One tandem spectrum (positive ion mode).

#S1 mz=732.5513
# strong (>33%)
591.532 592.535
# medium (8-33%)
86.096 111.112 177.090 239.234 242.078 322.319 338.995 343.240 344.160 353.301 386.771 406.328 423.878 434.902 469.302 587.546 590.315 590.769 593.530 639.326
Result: [M+H]+ of PE 35:1, C40H78NO8P (rule-based lipid annotation). Sum composition; the individual chains are not resolved. It comes off at 548 s.
Fragment ions: 591.532 C38H71O4+; 344.160 C16H27NO5P+; 242.078 C7H17NO6P+; 239.234 C16H31O+; 177.090 C11H13O2+

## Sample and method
MS platform: maXis
Sample metadata: run type: blank
Data set: CF Strains Todd Hewitt Agar
